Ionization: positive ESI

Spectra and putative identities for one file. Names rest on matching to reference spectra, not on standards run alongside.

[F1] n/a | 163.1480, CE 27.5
55.0550[9] C4H7+; 67.0549[6] C5H7+; 69.0706[22] C5H9+; 79.0548[34] C6H7+; 81.0704[26] C6H9+; 83.0860[6] C6H11+; 89.0390[12]; 91.0546[23] C7H7+; 93.0703[45] C7H9+; 95.0496[14]; 95.0859[23] C7H11+; 103.0545[59]; 105.0701[14] C8H9+; 107.0494[19]; 107.0857[100] C8H11+; 117.0336[8]; 117.0700[8]; 119.0855[6] C9H11+; 121.1012[37] C9H13+; 122.0714[6]; 131.0491[63]; 133.0285[11]; 135.0439[28]; 135.0802[7]; 135.1167[14] C10H15+; 145.0285[6]; 145.1010[9]; 163.1479[41] C12H19+ (precursor)
ID: The ion is C12H19+.

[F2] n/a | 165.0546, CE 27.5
55.0550[2]; 65.0393[2] C5H5+; 67.0549[4]; 79.0548[3]; 81.0705[4]; 91.0547[33] C7H7+; 93.0704[2]; 95.0496[4] C6H7O+; 95.0859[4]; 105.0701[6]; 107.0858[3]; 109.0651[2]; 109.1014[3]; 119.0193[4]; 119.0492[56] C8H7O+; 119.0856[4]; 120.0808[2]; 123.0442[3] C7H7O2+; 123.0804[6]; 133.0286[2]; 133.0646[2]; 137.0299[2]; 137.0596[5]; 137.0960[2]; 142.0348[3]; 147.0439[100] C9H7O2+; 148.0474[3]; 165.0547[4] C9H9O3+ (precursor)
ID: Tentative: p-coumaric acid (C9H8O3, [M+H]+), O=C(O)C=Cc1ccc(O)cc1, or a close isomer. The isomer 3-hydroxycinnamic acid (O=C(O)C=Cc1cccc(O)c1) fits about as well.

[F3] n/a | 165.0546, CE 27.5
65.0392[2] C5H5+; 67.0550[2]; 79.0548[2]; 81.0704[2]; 83.0610[2]; 91.0547[33] C7H7+; 95.0496[4] C6H7O+; 95.0859[2]; 105.0702[5]; 109.0650[2]; 119.0194[3]; 119.0493[58] C8H7O+; 119.0855[4]; 120.0523[1]; 120.0812[2]; 122.0714[1]; 123.0442[3] C7H7O2+; 123.0805[3]; 124.0870[1]; 133.0283[1]; 133.0648[1]; 137.0300[1]; 137.0595[4]; 137.0956[1]; 142.0349[2]; 147.0439[100] C9H7O2+; 148.0474[3]; 165.0551[3] C9H9O3+ (precursor)
ID: Neutral formula C9H8O3 ([M+H]+); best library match p-coumaric acid, SMILES O=C(O)C=Cc1ccc(O)cc1. The isomer 3-hydroxycinnamic acid (O=C(O)C=Cc1cccc(O)c1) fits about as well.

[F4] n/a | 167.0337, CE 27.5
55.0550[12]; 65.0393[100] C5H5+; 67.0549[24] C5H7+; 69.0342[12] C4H5O+; 69.0706[5]; 78.0470[8]; 79.0548[10] C6H7+; 81.0704[4]; 83.0497[33] C5H7O+; 91.0545[5]; 93.0339[62] C6H5O+; 93.0703[13]; 95.0496[5] C6H7O+; 97.0288[6] C5H5O2+; 107.0858[9]; 111.0443[13] C6H7O2+; 121.0285[32] C7H5O2+; 121.0649[7]; 121.1013[13]; 122.0368[5]; 123.0442[15] C7H7O2+; 124.0519[4]; 125.0234[19] C6H5O3+; 139.0387[9] C7H7O3+; 149.0232[38] C8H5O3+; 150.1020[5]; 152.0467[5]; 167.0338[24] C8H7O4+ (precursor)
ID: The ion is C8H7O4+.

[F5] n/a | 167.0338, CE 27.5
55.0550[9]; 65.0393[100] C5H5+; 67.0549[29] C5H7+; 69.0342[10] C4H5O+; 78.0470[10] C6H6+•; 79.0548[7] C6H7+; 81.0706[4]; 83.0497[26] C5H7O+; 91.0546[4]; 93.0339[68] C6H5O+; 93.0702[9]; 95.0494[5] C6H7O+; 95.0860[6]; 97.0287[6] C5H5O2+; 106.0414[4]; 107.0859[5]; 111.0443[15] C6H7O2+; 121.0285[39] C7H5O2+; 121.1012[9]; 122.0367[7]; 123.0441[19] C7H7O2+; 124.0520[6]; 125.0234[25] C6H5O3+; 139.0390[9] C7H7O3+; 149.0232[42] C8H5O3+; 151.0390[4]; 152.0469[5]; 167.0339[21] C8H7O4+ (precursor)
ID: The ion is C8H7O4+.

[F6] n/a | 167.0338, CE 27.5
55.0550[10]; 65.0393[100] C5H5+; 67.0549[25] C5H7+; 69.0341[10] C4H5O+; 78.0470[12] C6H6+•; 79.0548[13] C6H7+; 81.0704[7]; 83.0497[21] C5H7O+; 91.0545[5]; 93.0339[61] C6H5O+; 93.0703[14]; 95.0496[7] C6H7O+; 97.0290[6] C5H5O2+; 107.0493[7]; 107.0860[8]; 109.0761[5]; 111.0442[15] C6H7O2+; 121.0285[38] C7H5O2+; 121.0648[5]; 121.1013[13]; 122.0363[5]; 123.0442[22] C7H7O2+; 124.0522[8]; 125.0233[22] C6H5O3+; 139.0390[9] C7H7O3+; 149.0232[39] C8H5O3+; 149.0960[5]; 167.0339[18] C8H7O4+ (precursor)
ID: The ion is C8H7O4+.

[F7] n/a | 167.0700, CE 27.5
53.0394[3] C4H5+; 65.0393[23] C5H5+; 66.0471[5]; 67.0550[5] C5H7+; 69.0342[4] C4H5O+; 77.0392[4] C6H5+; 78.0470[6] C6H6+•; 79.0548[16] C6H7+; 81.0704[5] C6H9+; 83.0497[6] C5H7O+; 91.0548[5] C7H7+; 93.0339[13] C6H5O+; 93.0703[5] C7H9+; 94.0418[9] C6H6O+•; 95.0496[5] C6H7O+; 107.0495[5] C7H7O+; 107.0857[4]; 109.0650[48] C7H9O+; 111.0442[4] C6H7O2+; 121.0286[7] C7H5O2+; 123.0442[12] C7H7O2+; 124.0521[5] C7H8O2+•; 125.0234[4] C6H5O3+; 137.0596[23] C8H9O2+; 139.0754[4] C8H11O2+; 149.0233[10]; 155.0701[17]; 167.0702[100] C9H11O3+ (precursor)
ID: The ion is C9H11O3+.

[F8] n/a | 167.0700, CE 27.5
53.0394[4] C4H5+; 55.0550[5] C4H7+; 65.0393[9] C5H5+; 66.0471[6]; 67.0549[6] C5H7+; 69.0342[5] C4H5O+; 69.0706[6] C5H9+; 77.0392[4] C6H5+; 78.0470[5]; 79.0548[21] C6H7+; 81.0705[10] C6H9+; 83.0861[5] C6H11+; 91.0547[5] C7H7+; 93.0339[5] C6H5O+; 93.0703[7] C7H9+; 94.0418[11] C6H6O+•; 95.0497[6] C6H7O+; 107.0494[5] C7H7O+; 107.0857[5]; 109.0650[64] C7H9O+; 121.0287[5] C7H5O2+; 121.1013[4]; 123.0441[8] C7H7O2+; 124.0519[5]; 137.0595[32] C8H9O2+; 139.0753[5] C8H11O2+; 155.0701[20]; 167.0701[100] C9H11O3+ (precursor)
ID: The ion is C9H11O3+.

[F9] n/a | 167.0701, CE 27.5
53.0394[12] C4H5+; 67.0550[4]; 78.0469[5]; 79.0548[96] C6H7+; 81.0340[4]; 81.0704[17] C6H9+; 91.0545[12] C7H7+; 93.0702[9] C7H9+; 94.0417[9]; 95.0495[22] C6H7O+; 105.0448[4]; 107.0494[100] C7H7O+; 107.0858[5]; 108.0518[4]; 109.0651[8] C7H9O+; 121.0167[5]; 121.0647[7] C8H9O+; 121.1010[6]; 122.0363[12] C7H6O2+•; 124.0519[29] C7H8O2+•; 125.0598[15] C7H9O2+; 137.0595[5] C8H9O2+; 144.0321[4]; 149.0232[5]; 149.0598[4]; 151.0394[4] C8H7O3+; 152.0466[15] C8H8O3+•; 167.0701[25] C9H11O3+ (precursor)
ID: The ion is C9H11O3+.

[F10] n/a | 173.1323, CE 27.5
55.0550[9] C4H7+; 60.0452[5]; 67.0549[4]; 79.0548[4] C6H7+; 81.0704[4] C6H9+; 83.0496[8]; 84.0450[3]; 91.0546[18] C7H7+; 97.0288[9]; 101.0600[6]; 105.0701[15] C8H9+; 111.0443[7]; 114.0550[4]; 115.0544[3]; 116.0620[3]; 117.0701[13] C9H9+; 119.0856[14] C9H11+; 129.0549[3]; 129.0698[13] C10H9+; 130.0779[5]; 131.0855[100] C10H11+; 132.0884[2]; 143.0854[21] C11H11+; 144.0933[10] C11H12+•; 145.1010[38] C11H13+; 155.0703[7]; 158.1088[25] C12H14+•; 173.1324[94] C13H17+ (precursor)
ID: The ion is C13H17+.

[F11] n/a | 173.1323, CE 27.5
55.0550[5] C4H7+; 79.0549[2]; 81.0705[2]; 83.0497[5]; 88.0760[2]; 91.0546[12] C7H7+; 97.0288[4]; 101.0602[3]; 105.0701[12] C8H9+; 111.0443[6]; 115.0539[2]; 116.0624[3]; 117.0700[8] C9H9+; 119.0856[14] C9H11+; 128.0617[2]; 129.0551[2]; 129.0697[11] C10H9+; 130.0777[3]; 131.0854[83] C10H11+; 133.1007[3]; 143.0853[28] C11H11+; 144.0934[8]; 145.1010[28] C11H13+; 155.0701[4]; 158.1088[39] C12H14+•; 159.1159[3]; 171.1169[3]; 173.1323[100] C13H17+ (precursor)
ID: The ion is C13H17+.

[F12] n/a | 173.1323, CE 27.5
55.0551[16] C4H7+; 57.0343[4]; 60.0452[17]; 67.0549[5] C5H7+; 69.0341[7]; 81.0704[4] C6H9+; 83.0497[16]; 84.0450[14]; 85.0290[4]; 91.0547[16] C7H7+; 96.0447[7]; 97.0288[35]; 101.0601[11]; 105.0701[14] C8H9+; 111.0443[16]; 114.0551[16]; 117.0701[15] C9H9+; 119.0857[12] C9H11+; 129.0547[11]; 129.0697[11] C10H9+; 130.0779[5]; 131.0855[96] C10H11+; 143.0855[19] C11H11+; 144.0935[9]; 145.1010[34] C11H13+; 155.0702[12]; 158.1089[22] C12H14+•; 173.1324[100] C13H17+ (precursor)
ID: The ion is C13H17+.

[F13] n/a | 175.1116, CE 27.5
55.0549[3]; 56.9656[6]; 57.0343[100] C3H5O+; 60.0450[3]; 67.0548[4]; 69.0705[6] C5H9+; 79.0547[5] C6H7+; 81.0704[6] C6H9+; 85.0288[3]; 91.0547[21] C7H7+; 93.0704[5] C7H9+; 95.0860[4] C7H11+; 97.0288[6]; 98.0319[6]; 98.9845[66]; 105.0702[21] C8H9+; 107.0856[4]; 117.0699[6] C9H9+; 119.0857[74] C9H11+; 129.0699[6] C10H9+; 131.0853[6] C10H11+; 133.0645[3]; 133.1012[26] C10H13+; 142.0782[5]; 147.0802[7] C10H11O+; 147.1165[9] C11H15+; 157.1007[7] C12H13+; 175.1116[45] C12H15O+ (precursor)
ID: The ion is C12H15O+.

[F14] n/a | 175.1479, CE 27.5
55.0551[8] C4H7+; 60.0450[3]; 67.0551[4] C5H7+; 69.0706[19] C5H9+; 79.0548[7] C6H7+; 81.0704[17] C6H9+; 83.0860[4] C6H11+; 85.0286[3]; 91.0547[21] C7H7+; 93.0703[9] C7H9+; 95.0859[13] C7H11+; 97.0288[4]; 98.0320[7]; 98.9845[47]; 105.0701[44] C8H9+; 107.0858[10] C8H11+; 117.0700[6] C9H9+; 119.0856[99] C9H11+; 120.0891[3]; 121.1009[3]; 129.0699[3]; 131.0856[7] C10H11+; 133.1011[100] C10H13+; 145.1009[6] C11H13+; 147.1167[17] C11H15+; 157.1009[3]; 160.1242[4]; 175.1479[99] C13H19+ (precursor)
ID: The ion is C13H19+.
Possible structures for C13H20O [M+H-H2O]+ (probability): 2,5,5-trimethyl-1,3,6,7-tetrahydronaphthalen-2-ol, CC1(O)CC=C2C(=CCCC2(C)C)C1, p=0.12 | CC1=CC2=CC(O)CC(C)(C)C2CC1 (in silico), p=0.03 | not listed, p=0.85

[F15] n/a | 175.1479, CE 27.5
55.0550[5] C4H7+; 67.0548[2]; 69.0706[14] C5H9+; 79.0549[3]; 81.0704[6] C6H9+; 83.0861[2]; 91.0546[12] C7H7+; 93.0704[3] C7H9+; 95.0858[4] C7H11+; 97.0286[2]; 98.0321[3]; 98.9845[16]; 105.0702[26] C8H9+; 107.0857[5] C8H11+; 117.0701[4] C9H9+; 119.0856[67] C9H11+; 120.0891[2]; 121.1013[2]; 131.0854[5] C10H11+; 133.1011[68] C10H13+; 142.0772[2]; 145.1010[13] C11H13+; 147.1167[26] C11H15+; 159.1165[6] C12H15+; 160.1244[9] C12H16+•; 161.1325[2]; 173.1322[2]; 175.1480[100] C13H19+ (precursor)
ID: The ion is C13H19+.
Possible structures for C13H20O [M+H-H2O]+ (probability): 2,5,5-trimethyl-1,3,6,7-tetrahydronaphthalen-2-ol, CC1(O)CC=C2C(=CCCC2(C)C)C1, p=0.12 | CC1=CC2=CC(O)CC(C)(C)C2CC1 (in silico), p=0.03 | not listed, p=0.85

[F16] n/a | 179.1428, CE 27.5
55.0551[11] C4H7+; 57.0343[9] C3H5O+; 67.0550[46] C5H7+; 69.0706[9] C5H9+; 79.0549[33] C6H7+; 81.0705[100] C6H9+; 83.0497[8] C5H7O+; 91.0547[37] C7H7+; 93.0703[39] C7H9+; 95.0497[11] C6H7O+; 95.0860[75] C7H11+; 97.0652[16] C6H9O+; 99.0809[10] C6H11O+; 105.0702[40] C8H9+; 107.0859[17] C8H11+; 109.0651[9] C7H9O+; 109.1015[8] C8H13+; 119.0494[12]; 119.0857[54] C9H11+; 121.1014[13] C9H13+; 123.0442[8]; 123.0807[11] C8H11O+; 133.1012[35] C10H13+; 135.1168[26] C10H15+; 147.0441[12]; 161.0597[8]; 161.1324[71] C12H17+; 179.1429[84] C12H19O+ (precursor)
ID: The ion is C12H19O+.
Possible structures for C12H18O [M+H]+ (probability): 2-(cyclohexen-1-yl)cyclohexan-1-one, O=C1CCCCC1C1=CCCCC1, p=0.11 | not listed, p=0.89

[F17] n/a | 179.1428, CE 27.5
55.0186[15] C3H3O+; 55.0550[27] C4H7+; 67.0549[100] C5H7+; 69.0705[14] C5H9+; 79.0548[58] C6H7+; 81.0340[21] C5H5O+; 81.0705[89] C6H9+; 83.0497[35] C5H7O+; 83.0861[11] C6H11+; 91.0547[58] C7H7+; 93.0703[38] C7H9+; 95.0497[15] C6H7O+; 95.0859[68] C7H11+; 97.0652[32] C6H9O+; 105.0701[34] C8H9+; 107.0860[13] C8H11+; 109.0649[9] C7H9O+; 109.1014[14] C8H13+; 111.0808[10] C7H11O+; 119.0494[9]; 119.0857[30] C9H11+; 123.0444[9]; 133.1011[22] C10H13+; 135.1167[7] C10H15+; 147.0437[13]; 161.0595[9]; 161.1326[14] C12H17+; 179.1429[48] C12H19O+ (precursor)
ID: The ion is C12H19O+.

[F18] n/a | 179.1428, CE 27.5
55.0550[20] C4H7+; 57.0343[7] C3H5O+; 67.0550[88] C5H7+; 69.0342[8] C4H5O+; 69.0706[14] C5H9+; 70.0034[7]; 71.0499[8] C4H7O+; 79.0549[25] C6H7+; 81.0705[71] C6H9+; 91.0547[22] C7H7+; 93.0703[32] C7H9+; 95.0496[27] C6H7O+; 95.0859[100] C7H11+; 105.0702[26] C8H9+; 107.0858[16] C8H11+; 109.0650[16] C7H9O+; 109.1014[48] C8H13+; 119.0493[7]; 119.0856[23] C9H11+; 121.1011[7] C9H13+; 123.0441[9]; 123.0805[22] C8H11O+; 133.1012[12] C10H13+; 135.1169[10] C10H15+; 137.0959[22] C9H13O+; 151.1481[12] C11H19+; 161.1327[11] C12H17+; 179.1429[55] C12H19O+ (precursor)
ID: The ion is C12H19O+.

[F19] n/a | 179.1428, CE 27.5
55.0550[22] C4H7+; 57.0343[8] C3H5O+; 57.0707[7] C4H9+; 67.0549[65] C5H7+; 69.0706[18] C5H9+; 79.0548[32] C6H7+; 81.0705[100] C6H9+; 91.0547[22] C7H7+; 93.0703[30] C7H9+; 95.0496[23] C6H7O+; 95.0859[79] C7H11+; 105.0702[29] C8H9+; 107.0857[17] C8H11+; 109.0651[24] C7H9O+; 109.1014[29] C8H13+; 119.0492[8]; 119.0856[25] C9H11+; 121.1012[10] C9H13+; 123.0442[9]; 123.0805[24] C8H11O+; 133.0645[7]; 133.1011[14] C10H13+; 135.1168[7] C10H15+; 137.0960[12] C9H13O+; 147.0439[14]; 161.0598[8]; 161.1324[17] C12H17+; 179.1428[45] C12H19O+ (precursor)
ID: The ion is C12H19O+.

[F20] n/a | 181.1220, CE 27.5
57.0342[7] C3H5O+; 57.0707[23] C4H9+; 79.0548[17] C6H7+; 81.0341[9] C5H5O+; 81.0704[9] C6H9+; 83.0497[46] C5H7O+; 91.0547[20] C7H7+; 93.0703[15] C7H9+; 95.0496[27] C6H7O+; 97.0652[27] C6H9O+; 98.9757[8]; 105.0701[8] C8H9+; 107.0493[11] C7H7O+; 107.0858[17] C8H11+; 116.9861[8]; 121.0648[11] C8H9O+; 121.1013[18] C9H13+; 123.0442[9] C7H7O2+; 125.0597[67] C7H9O2+; 134.9965[6]; 135.1168[9] C10H15+; 137.0596[27] C8H9O2+; 138.0675[9]; 145.1011[11] C11H13+; 148.0517[75]; 151.0389[10]; 163.1116[100] C11H15O+; 181.1213[34] C11H17O2+ (precursor)
ID: C11H17O2+; most likely C11H16O2 as [M+H]+. No structure assigned.

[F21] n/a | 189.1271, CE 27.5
55.0187[6] C3H3O+; 67.0549[15] C5H7+; 69.0705[6] C5H9+; 79.0548[17] C6H7+; 81.0705[11] C6H9+; 91.0547[79] C7H7+; 93.0703[9] C7H9+; 95.0495[5] C6H7O+; 95.0859[5] C7H11+; 97.0651[4] C6H9O+; 105.0702[37] C8H9+; 107.0494[5] C7H7O+; 107.0857[5] C8H11+; 117.0700[14] C9H9+; 119.0856[23] C9H11+; 121.0649[4] C8H9O+; 128.0621[6]; 129.0699[35] C10H9+; 131.0855[7] C10H11+; 133.1011[19] C10H13+; 143.0854[21] C11H11+; 145.1010[28] C11H13+; 147.0801[10] C10H11O+; 147.1168[16] C11H15+; 156.0929[8] C12H12+•; 161.1324[13] C12H17+; 171.1167[48] C13H15+; 189.1271[100] C13H17O+ (precursor)
ID: Level 3: related to the [M+H-2H2O]+ ion of Dihydrojasmonic Acid, CCCCCC1C(=O)CCC1CC(=O)O, with +C (+12.0000 Da). Ion formula C13H17O+. The scaffold is a hypothesis.

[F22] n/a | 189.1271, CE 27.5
69.0342[9] C4H5O+; 79.0548[5] C6H7+; 91.0546[13] C7H7+; 93.0703[6] C7H9+; 105.0702[28] C8H9+; 107.0858[5] C8H11+; 115.0544[5] C9H7+; 119.0856[49] C9H11+; 128.0621[6] C10H8+•; 129.0702[7] C10H9+; 131.0855[14] C10H11+; 133.0646[7] C9H9O+; 133.1011[20] C10H13+; 143.0855[9] C11H11+; 145.0644[5] C10H9O+; 145.1009[5] C11H13+; 147.0804[21] C10H11O+; 147.1166[20] C11H15+; 156.0932[23] C12H12+•; 159.0804[18] C11H11O+; 160.0882[9] C11H12O+•; 161.0596[9]; 161.0960[13] C11H13O+; 161.1324[25] C12H17+; 171.1168[24] C13H15+; 174.0317[6]; 174.1038[31] C12H14O+•; 189.1272[100] C13H17O+ (precursor)
ID: The ion is C13H17O+.
